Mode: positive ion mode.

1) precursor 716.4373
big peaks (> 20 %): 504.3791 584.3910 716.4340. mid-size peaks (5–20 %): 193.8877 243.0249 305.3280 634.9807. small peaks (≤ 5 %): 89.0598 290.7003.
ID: Not annotated. Eluted at 3.9 min.

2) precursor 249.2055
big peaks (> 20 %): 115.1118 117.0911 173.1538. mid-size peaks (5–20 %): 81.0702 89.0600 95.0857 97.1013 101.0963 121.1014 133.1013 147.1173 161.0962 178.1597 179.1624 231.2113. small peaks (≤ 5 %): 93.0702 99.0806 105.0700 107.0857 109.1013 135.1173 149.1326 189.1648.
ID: C13H29O4+; most likely C13H28O4 as [M+H]+. No structure assigned. Class: Organooxygen compounds. (p = 0.93). Eluted at 4.0 min.
Possible structures for C13H28O4 [M+H]+ (probability): Tri(propylene glycol) butyl ether, CCCCOCC(C)OCC(C)OCC(C)O, p=30%; 2-[2-(2-butoxypropoxy)propoxy]propan-1-ol, CCCCOC(C)COC(C)COC(C)CO, p=8%; 1-[1-(2-butoxypropoxy)propan-2-yloxy]propan-2-ol, CCCCOC(C)COCC(C)OCC(C)O, p=4%; none of these, p=58%

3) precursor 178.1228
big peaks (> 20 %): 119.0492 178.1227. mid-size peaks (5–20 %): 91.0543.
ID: Ion formula C11H16NO+; adduct and structure open. (p = 1.00). Eluted at 4.0 min.
Possible structures for C11H16NO [M]+ (probability): trimethyl(phenacyl)azanium, C[N+](C)(C)CC(=O)c1ccccc1, p=28%; (2-formylphenyl)methyl-trimethylazanium, C[N+](C)(C)Cc1ccccc1C=O, p=18%; [(E)-2-(4-hydroxyphenyl)ethenyl]-trimethylazanium, C[N+](C)(C)C=Cc1ccc(O)cc1, p=13%; trimethyl-(4-methylbenzoyl)azanium, Cc1ccc(C(=O)[N+](C)(C)C)cc1, p=5%; none of these, p=36%

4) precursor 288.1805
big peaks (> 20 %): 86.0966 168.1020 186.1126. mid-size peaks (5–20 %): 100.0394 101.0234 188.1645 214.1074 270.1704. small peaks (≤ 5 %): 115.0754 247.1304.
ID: Main product ions: 186.1126 C9H16NO3+, 86.0966 C5H12N+. C14H26NO5+; most likely C14H25NO5 as [M+H]+. No structure assigned. Class: Carboxylic acids and derivatives. (p = 0.99). Eluted at 4.0 min.

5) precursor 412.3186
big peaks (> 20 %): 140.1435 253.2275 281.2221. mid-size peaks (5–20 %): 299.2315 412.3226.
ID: Ion formula C22H42N3O4+; adduct and structure open. Class: Carboxylic acids and derivatives. (p = 0.97). Eluted at 4.0 min.

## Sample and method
Sample origin: Amycolatopsis
Mass spectrometer: Q-Exactive
Preparation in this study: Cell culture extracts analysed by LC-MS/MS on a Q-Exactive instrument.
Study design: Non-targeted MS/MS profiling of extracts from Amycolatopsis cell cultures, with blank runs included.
Material: cell culture extract
Method: Q-Exactive LC-MS/MS
Dataset: Amycolatopsis Extracts
Keywords: Amycolatopsis, LC-MS/MS, extracts
